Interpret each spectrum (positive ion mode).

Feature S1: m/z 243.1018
MAIN PEAKS (above 15% of base peak): 243.1022 [precursor]	201.0538 [C12H9O3+ loss of C3H6]	189.0541 [C11H9O3+ loss of C4H6]	187.0386 [C11H7O3+ loss of C4H8]	175.0409	173.0592 [C11H9O2+ loss of C4H6O]	131.0490 [C9H7O+]. OTHER PEAKS (below 15%): 215.0721	214.0638	213.0556 [C13H9O3+ loss of C2H6]	190.0585	187.0748 [C12H11O2+ loss of C3H4O]	185.0633	177.0531	161.0623	159.0449 [C10H7O2+ loss of C5H8O]	143.0470	132.0526.
Call: The ion is C15H15O3+. Estimated probability 1.00. RT 3.5 min.

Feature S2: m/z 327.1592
MAIN PEAKS (above 15% of base peak): 327.1586 [precursor]	271.0957 [C16H15O4+ loss of C4H8]	239.0701 [C15H11O3+ loss of C5H12O]. OTHER PEAKS (below 15%): 325.1256	298.1187 [C18H18O4+•]	297.1107 [C18H17O4+ loss of C2H6]	286.1157	285.1111 [C17H17O4+ loss of C3H6]	259.0958 [C15H15O4+ loss of C5H8]	255.0655 [C15H11O4+ loss of C5H12]	253.0861 [C16H13O3+ loss of C4H10O]	241.0487 [C14H9O4+ loss of C6H14]	240.0716	227.0693 [C14H11O3+]	225.0922 [C15H13O2+]	211.0739	191.0297	155.0842.
Call: The ion is C20H23O4+. Estimated probability 1.00. RT 3.5 min.

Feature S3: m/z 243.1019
MAIN PEAKS (above 15% of base peak): 243.1024 [precursor]	201.0562	189.0552 [C11H9O3+ loss of C4H6]	187.0404	175.0388 [C10H7O3+ loss of C5H8]	131.0491 [C9H7O+]. OTHER PEAKS (below 15%): 229.0831	215.0677	213.0962	213.0536 [C13H9O3+ loss of C2H6]	203.0755	190.0575	185.0594 [C12H9O2+ loss of C3H6O]	173.0582	161.0605 [C10H9O2+ loss of C5H6O]	159.0422	158.0366	128.0614 [C10H8+•].
Call: The ion is C15H15O3+. Class: Coumarins and derivatives. Estimated probability 1.00. RT 3.5 min.

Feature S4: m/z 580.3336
MAIN PEAKS (above 15% of base peak): 580.3330 [precursor]	332.2805 [C18H38NO4+]	314.2703 [C18H36NO3+]. OTHER PEAKS (below 15%): 577.2200	491.1791	350.1498	349.1425	332.1203 [C10H22NO11+]	315.2706	296.2581 [C18H34NO2+]	278.2482 [C18H32NO+]	207.0634	177.0553 [C10H9O3+]	145.0502 [C6H9O4+]	145.0284 [C9H5O2+]	135.1184	127.0393 [C6H7O3+]	109.0283 [C6H5O2+].
Call: The ion is C27H50NO12+. Estimated probability 0.93. RT 3.6 min.

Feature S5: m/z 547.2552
MAIN PEAKS (above 15% of base peak): 547.2558 [precursor]	545.3309	487.2350 [C27H35O8+ loss of C2H4O2]	470.2266	469.2222 [C27H33O7+ loss of C2H6O3]	452.2175	451.2138 [C27H31O6+ loss of C2H8O4]	433.2021 [C27H29O5+]	424.2190	423.2172 [C26H31O5+]	405.2060 [C26H29O4+]	377.2140	355.1919 [C22H27O4+]	199.1110 [C14H15O+]	197.1327 [C15H17+]	157.1024	147.1183	145.1026.
Call: The ion is C29H39O10+. Estimated probability 0.99. RT 3.6 min.

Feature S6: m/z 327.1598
MAIN PEAKS (above 15% of base peak): 327.1599 [precursor]	297.1119 [C18H17O4+ loss of C2H6]	285.1119 [C17H17O4+ loss of C3H6]	271.0964 [C16H15O4+ loss of C4H8]	239.0713 [C15H11O3+ loss of C5H12O]. OTHER PEAKS (below 15%): 298.1178	273.1125 [C16H17O4+ loss of C4H6]	259.0988	253.0842	241.0469	240.0729	217.0488 [C12H9O4+]	211.0751 [C14H11O2+]	203.0347 [C11H7O4+]	191.0328	183.0793	157.0642 [C11H9O+]	131.0512.
Call: Ion C20H23O4+, likely [M+H]+ of C20H22O4; structure open. Estimated probability 0.95. RT 3.6 min.
Candidates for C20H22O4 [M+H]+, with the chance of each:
- 0.29 Dentatin, C=CC(C)(C)c1c2c(c(OC)c3ccc(=O)oc13)C=CC(C)(C)O2
- 0.17 C=CC(C)(C)c1c(OC)c2c(c3ccc(=O)oc13)OC(C)(C)C=C2
- 0.54 none of these

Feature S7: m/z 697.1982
MAIN PEAKS (above 15% of base peak): 392.1066	391.1026 [C19H19O9+]	389.1257	361.0553 [C17H13O9+]. OTHER PEAKS (below 15%): 435.1945	393.1102	376.0779	362.0608	343.0446 [C17H11O8+]	333.0622 [C16H13O8+]	331.0832	318.0375	315.0476	273.1505.
Call: Ion C31H37O18+, likely [M+H]+ of C31H36O18; structure open. Estimated probability 0.94. RT 3.7 min.
Candidates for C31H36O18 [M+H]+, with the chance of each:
- 0.26 COc1cc(-c2oc3c(OC)c(O)c(OC)c(OC)c3c(=O)c2OC2OC(COC(=O)CC(C)(O)CC(=O)O)C(O)C(O)C2O)ccc1O
- 0.74 none of these

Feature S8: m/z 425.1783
MAIN PEAKS (above 15% of base peak): 425.1784 [precursor]	289.0532 [C9H14NaO9+]. OTHER PEAKS (below 15%): 423.1620	381.1824	290.0561	245.0667	227.0518	81.0692 [C6H9+].
Call: Ion C19H30NaO9+, likely [M+Na]+ of C19H30O9; structure open. Estimated probability 0.95. RT 3.8 min.
Candidates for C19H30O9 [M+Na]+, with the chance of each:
- 0.22 C=CC(C)(CCC=C(C)C)OC1OC(COC(=O)CC(=O)O)C(O)C(O)C1O
- 0.08 CC(C)=CCCC(C)=CCOC1OC(COC(=O)CC(=O)O)C(O)C(O)C1O
- 0.70 none of these

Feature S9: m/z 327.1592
MAIN PEAKS (above 15% of base peak): 327.1591	299.0547	297.1129 [C18H17O4+ loss of C2H6]	271.0959 [C16H15O4+ loss of C4H8]	239.0699 [C15H11O3+ loss of C5H12O]. OTHER PEAKS (below 15%): 314.0813	313.0722	285.1126 [C17H17O4+ loss of C3H6]	259.0983	255.0625	253.0815	241.0501 [C14H9O4+ loss of C6H14]	225.0955	217.0505 [C12H9O4+]	213.0540 [C13H9O3+]	203.0354	197.0920	155.0844.
Call: Ion C20H23O4+, likely [M+H]+ of C20H22O4; structure open. Estimated probability 0.94. RT 3.8 min.
Candidates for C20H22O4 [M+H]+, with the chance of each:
- 0.27 Dentatin, C=CC(C)(C)c1c2c(c(OC)c3ccc(=O)oc13)C=CC(C)(C)O2
- 0.19 C=CC(C)(C)c1c(OC)c2c(c3ccc(=O)oc13)OC(C)(C)C=C2
- 0.54 none of these

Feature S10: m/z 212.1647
MAIN PEAKS (above 15% of base peak): 212.1647 [precursor]	135.1172 [C10H15+ loss of C2H7NO2]. OTHER PEAKS (below 15%): 195.0673	188.0810	181.9914	174.0075	171.9680	168.0411	162.0122	153.1282 [C10H17O+ loss of C2H5NO]	152.1418	152.0636	136.1163	108.0882	107.0850 [C8H11+]	105.0731	101.0779	100.0743.
Call: The ion is C12H22NO2+. Estimated probability 0.97. RT 3.9 min.

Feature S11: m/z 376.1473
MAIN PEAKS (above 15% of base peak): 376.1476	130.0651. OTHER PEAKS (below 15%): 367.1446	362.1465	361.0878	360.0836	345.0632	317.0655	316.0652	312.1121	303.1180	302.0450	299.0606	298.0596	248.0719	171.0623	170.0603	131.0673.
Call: No confident match or formula. RT 3.9 min.

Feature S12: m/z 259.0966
MAIN PEAKS (above 15% of base peak): 259.0971 [precursor]	229.0497 [C13H9O4+ loss of C2H6]. OTHER PEAKS (below 15%): 244.0731	243.1003	243.0649 [C14H11O4+ loss of CH4]	231.1025 [C14H15O3+ loss of CO]	230.0524	228.0739	227.0710 [C14H11O3+ loss of CH4O]	217.0852 [C13H13O3+ loss of C2H2O]	217.0502 [C12H9O4+ loss of C3H6]	213.0938	213.0572	205.0503 [C11H9O4+ loss of C4H6]	203.0306	201.0555 [C12H9O3+ loss of C3H6O]	189.0542 [C11H9O3+ loss of C4H6O]	177.0535.
Call: The ion is C15H15O4+. Class: Coumarins and derivatives. Estimated probability 1.00. RT 4.0 min.

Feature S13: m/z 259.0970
MAIN PEAKS (above 15% of base peak): 259.0972 [precursor]	229.0500 [C13H9O4+ loss of C2H6]. OTHER PEAKS (below 15%): 244.0733 [C14H12O4+•]	243.1002	243.0640 [C14H11O4+ loss of CH4]	231.1028 [C14H15O3+ loss of CO]	230.0546	228.0781	227.0702 [C14H11O3+ loss of CH4O]	217.0838	217.0501 [C12H9O4+ loss of C3H6]	213.0531	205.0489 [C11H9O4+ loss of C4H6]	203.0715 [C12H11O3+ loss of C3H4O]	203.0351 [C11H7O4+ loss of C4H8]	201.0563	189.0545 [C11H9O3+ loss of C4H6O]	161.0594 [C10H9O2+ loss of C5H6O2].
Call: The ion is C15H15O4+. Class: Coumarins and derivatives. Estimated probability 1.00. RT 4.0 min.

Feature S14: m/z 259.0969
MAIN PEAKS (above 15% of base peak): 259.0977 [precursor]	229.0496 [C13H9O4+ loss of C2H6]. OTHER PEAKS (below 15%): 244.0686	243.1025	230.0534	228.0752	227.0709 [C14H11O3+ loss of CH4O]	217.0871 [C13H13O3+ loss of C2H2O]	217.0505 [C12H9O4+ loss of C3H6]	213.0542 [C13H9O3+ loss of C2H6O]	205.0501 [C11H9O4+ loss of C4H6]	203.0317	202.0257	201.0545 [C12H9O3+ loss of C3H6O]	189.0546 [C11H9O3+ loss of C4H6O]	177.0558	175.0750 [C11H11O2+ loss of C4H4O2]	161.0593 [C10H9O2+ loss of C5H6O2].
Call: The ion is C15H15O4+. Class: Coumarins and derivatives. Estimated probability 1.00. RT 4.0 min.

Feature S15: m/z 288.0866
MAIN PEAKS (above 15% of base peak): 288.0872 [precursor]	273.0635 [C14H11NO5+•]. OTHER PEAKS (below 15%): 274.0660	245.0678	244.0598	230.0448 [C12H8NO4+ loss of C3H6O]	229.0888	216.0648 [C12H10NO3+ loss of C3H4O2]	184.0398.
Call: Ion C15H14NO5+, likely [M+H]+ of C15H13NO5; structure open. Estimated probability 1.00. RT 4.1 min.

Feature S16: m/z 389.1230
MAIN PEAKS (above 15% of base peak): 389.1233 [precursor]	373.0926 [C19H17O8+ loss of CH4]	359.0756 [C18H15O8+ loss of C2H6]. OTHER PEAKS (below 15%): 375.1040	374.0981	360.0804	356.0865	344.0556	343.0800 [C18H15O7+ loss of C2H6O]	341.0670 [C18H13O7+ loss of C2H8O]	331.0802 [C17H15O7+ loss of C3H6O]	328.0954 [C18H16O6+•]	327.0469	325.0699 [C18H13O6+ loss of C2H8O2]	313.0690 [C17H13O6+ loss of C3H8O2]	297.0741	288.0595	285.0742.
Call: [M+H]+ of C20H20O8: Artemetin, COc1ccc(-c2oc3cc(OC)c(OC)c(O)c3c(=O)c2OC)cc1OC, or an isomer much like it. Estimated probability 0.97. RT 4.2 min.
Candidates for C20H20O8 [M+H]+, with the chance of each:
- 0.12 Artemetin, COc1ccc(-c2oc3cc(OC)c(OC)c(O)c3c(=O)c2OC)cc1OC
- 0.88 none of these

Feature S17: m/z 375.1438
MAIN PEAKS (above 15% of base peak): 375.1444 [precursor]	211.0603 [C10H11O5+]	196.0370 [C9H8O5+•]	191.0712 [C11H11O3+]	150.0315 [C8H6O3+•]. OTHER PEAKS (below 15%): 357.1302	345.0595	212.0639	199.0228	178.0264 [C9H6O4+•]	167.0724	153.0175 [C7H5O4+].
Call: Ion C20H23O7+, likely [M+H]+ of C20H22O7; structure open. Estimated probability 0.98. RT 4.2 min.

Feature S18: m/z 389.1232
MAIN PEAKS (above 15% of base peak): 389.1233 [precursor]	359.0755 [C18H15O8+ loss of C2H6]. OTHER PEAKS (below 15%): 374.0998 [C19H18O8+•]	373.0907 [C19H17O8+ loss of CH4]	360.0780	356.0879 [C19H16O7+•]	355.0783	343.0809 [C18H15O7+ loss of C2H6O]	341.0669 [C18H13O7+ loss of C2H8O]	332.0862	331.0793	328.0903	327.0529	325.0737	316.0540	313.0683	297.0758 [C17H13O5+ loss of C3H8O3]	285.0742 [C16H13O5+].
Call: [M+H]+ of C20H20O8: Artemetin, COc1ccc(-c2oc3cc(OC)c(OC)c(O)c3c(=O)c2OC)cc1OC, or an isomer much like it. Estimated probability 0.99. RT 4.2 min.
Candidates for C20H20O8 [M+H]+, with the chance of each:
- 0.12 Artemetin, COc1ccc(-c2oc3cc(OC)c(OC)c(O)c3c(=O)c2OC)cc1OC
- 0.88 none of these

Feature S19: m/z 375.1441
MAIN PEAKS (above 15% of base peak): 375.1449 [precursor]	211.0598 [C10H11O5+]	196.0376 [C9H8O5+•]	191.0706 [C11H11O3+]. OTHER PEAKS (below 15%): 373.2603	345.0558	212.0633	199.0232	181.0108	178.0247	163.0726	150.0298	138.0309	109.0248.
Call: Ion C20H23O7+, likely [M+H]+ of C20H22O7; structure open. Estimated probability 0.97. RT 4.2 min.

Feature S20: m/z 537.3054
MAIN PEAKS (above 15% of base peak): 537.3025 [precursor]	478.2878	477.2858 [C27H41O7+ loss of C2H4O2]	459.2746 [C27H39O6+ loss of C2H6O3]	417.2643 [C25H37O5+]	399.2515 [C25H35O4+]	373.2392 [C23H33O4+]	355.2271 [C23H31O3+]	289.1550	281.0814 [C17H13O4+]	187.1508	147.1169 [C11H15+]	145.1014 [C11H13+]	121.1018 [C9H13+]	119.0863 [C9H11+]. OTHER PEAKS (below 15%): 371.2555	269.1295	189.1252.
Call: Ion C29H45O9+, likely [M+H]+ of C29H44O9; structure open. Estimated probability 0.91. RT 4.2 min.

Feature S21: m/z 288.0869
MAIN PEAKS (above 15% of base peak): 288.0865 [precursor]	273.0634 [C14H11NO5+•]. OTHER PEAKS (below 15%): 275.0750	274.0665	245.0681 [C13H11NO4+•]	244.0588	230.0440 [C12H8NO4+ loss of C3H6O]	229.0865 [C14H13O3+ loss of CHNO2]	217.0747	216.0647 [C12H10NO3+ loss of C3H4O2]	202.0506 [C11H8NO3+ loss of C4H6O2]	184.0391 [C11H6NO2+].
Call: Ion C15H14NO5+, likely [M+H]+ of C15H13NO5; structure open. Estimated probability 0.98. RT 4.3 min.

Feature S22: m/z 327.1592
MAIN PEAKS (above 15% of base peak): 327.1594 [precursor]	285.1118 [C17H17O4+ loss of C3H6]	271.0955 [C16H15O4+ loss of C4H8]. OTHER PEAKS (below 15%): 325.2842	316.0565	297.1115 [C18H17O4+ loss of C2H6]	287.0557	270.0901 [C16H14O4+•]	259.0967 [C15H15O4+ loss of C5H8]	253.0818	241.0484 [C14H9O4+ loss of C6H14]	240.0747	239.0703 [C15H11O3+ loss of C5H12O]	217.0523	212.0774	211.0784	183.0793	169.1005 [C13H13+].
Call: Ion C20H23O4+, likely [M+H]+ of C20H22O4; structure open. Estimated probability 0.95. RT 4.3 min.
Candidates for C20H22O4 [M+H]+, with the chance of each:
- 0.29 Dentatin, C=CC(C)(C)c1c2c(c(OC)c3ccc(=O)oc13)C=CC(C)(C)O2
- 0.17 C=CC(C)(C)c1c(OC)c2c(c3ccc(=O)oc13)OC(C)(C)C=C2
- 0.54 none of these

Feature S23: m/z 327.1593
MAIN PEAKS (above 15% of base peak): 327.1594 [precursor]	297.1113 [C18H17O4+ loss of C2H6]	285.1104	271.0970 [C16H15O4+ loss of C4H8]	239.0702 [C15H11O3+ loss of C5H12O]. OTHER PEAKS (below 15%): 316.0576	298.1104	286.1171	272.1048 [C16H16O4+•]	259.0976 [C15H15O4+ loss of C5H8]	255.0640 [C15H11O4+ loss of C5H12]	253.0856 [C16H13O3+ loss of C4H10O]	243.0630	241.0461	240.0774 [C15H12O3+•]	213.0549 [C13H9O3+]	183.0798 [C13H11O+]	155.0852 [C12H11+].
Call: Ion C20H23O4+, likely [M+H]+ of C20H22O4; structure open. Estimated probability 0.95. RT 4.3 min.
Candidates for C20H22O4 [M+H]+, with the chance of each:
- 0.29 Dentatin, C=CC(C)(C)c1c2c(c(OC)c3ccc(=O)oc13)C=CC(C)(C)O2
- 0.17 C=CC(C)(C)c1c(OC)c2c(c3ccc(=O)oc13)OC(C)(C)C=C2
- 0.54 none of these

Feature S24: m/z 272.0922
MAIN PEAKS (above 15% of base peak): 272.0927 [precursor]	257.0685 [C14H11NO4+•]	214.0499 [C12H8NO3+ loss of C3H6O]. OTHER PEAKS (below 15%): 258.0723	242.0448 [C13H8NO4+ loss of C2H6]	229.0774	228.0657 [C13H10NO3+ loss of C2H4O]	196.0416	183.0680	168.0432.
Call: Ion C15H14NO4+, likely [M+H]+ of C15H13NO4; structure open. Estimated probability 1.00. RT 4.3 min.

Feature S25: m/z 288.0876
MAIN PEAKS (above 15% of base peak): 288.0880 [precursor]	273.0632 [C14H11NO5+•]. OTHER PEAKS (below 15%): 275.0737	274.0682	271.1251	269.1180	245.0663	244.0612 [C13H10NO4+ loss of C2H4O]	230.0462 [C12H8NO4+ loss of C3H6O]	229.0871 [C14H13O3+ loss of CHNO2]	217.0729	216.0688	202.0489 [C11H8NO3+ loss of C4H6O2]	201.0406	170.0603 [C11H8NO+]	167.0338	149.0218.
Call: Ion C15H14NO5+, likely [M+H]+ of C15H13NO5; structure open. Estimated probability 0.95. RT 4.3 min.

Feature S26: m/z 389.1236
MAIN PEAKS (above 15% of base peak): 389.1234 [precursor]	359.0756 [C18H15O8+ loss of C2H6]. OTHER PEAKS (below 15%): 374.0988 [C19H18O8+•]	373.0906 [C19H17O8+ loss of CH4]	360.0781	358.0711	357.0971 [C19H17O7+ loss of CH4O]	356.0905 [C19H16O7+•]	355.0808 [C19H15O7+ loss of CH6O]	344.0495	343.0479	341.0669 [C18H13O7+ loss of C2H8O]	332.0845	331.0789	316.0594	313.0716 [C17H13O6+ loss of C3H8O2]	285.0761	260.0708.
Call: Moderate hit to 5-Demethylnobiletin, COc1ccc(-c2cc(=O)c3c(O)c(OC)c(OC)c(OC)c3o2)cc1OC; C20H20O8 as [M+H]+. The formula is firmer than the structure. Alternative with the same formula: Artemetin (COc1ccc(-c2oc3cc(OC)c(OC)c(O)c3c(=O)c2OC)cc1OC). RT 4.3 min.

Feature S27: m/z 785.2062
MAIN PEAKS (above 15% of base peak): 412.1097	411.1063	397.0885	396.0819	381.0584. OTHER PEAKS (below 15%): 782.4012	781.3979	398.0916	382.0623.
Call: Not annotated. RT 4.4 min.

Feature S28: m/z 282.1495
MAIN PEAKS (above 15% of base peak): 282.1497 [precursor]	131.0491 [C9H7O+]	121.0646 [C8H9O+]. OTHER PEAKS (below 15%): 162.0927	152.1068 [C9H14NO+]	132.0522	122.0675	103.0531.
Call: Ion C18H20NO2+, likely [M+H]+ of C18H19NO2; structure open. Estimated probability 0.99. RT 4.5 min.
Candidates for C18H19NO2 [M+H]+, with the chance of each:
- 0.20 CN(CCc1ccc(O)cc1)C(=O)C=Cc1ccccc1 (in silico)
- 0.80 none of these

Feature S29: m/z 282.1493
MAIN PEAKS (above 15% of base peak): 282.1496 [precursor]	131.0495 [C9H7O+]	121.0652 [C8H9O+]. OTHER PEAKS (below 15%): 273.1110	240.0942	236.0765	188.1133	174.0918	162.0915 [C10H12NO+]	159.0457	152.1082	132.0565	122.0661	111.0786	105.0427	103.0549 [C8H7+]	93.0672	83.0504.
Call: The ion is C18H20NO2+. Class: Cinnamic acids and derivatives. Estimated probability 1.00. RT 4.5 min.

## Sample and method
Species: Citrus sinensis
Instrument: maXis 4G
Preparation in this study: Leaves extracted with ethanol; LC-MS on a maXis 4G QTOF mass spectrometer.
Method: maXis 4G LC-MS
Extract: ethanol
Material: leaf
Title: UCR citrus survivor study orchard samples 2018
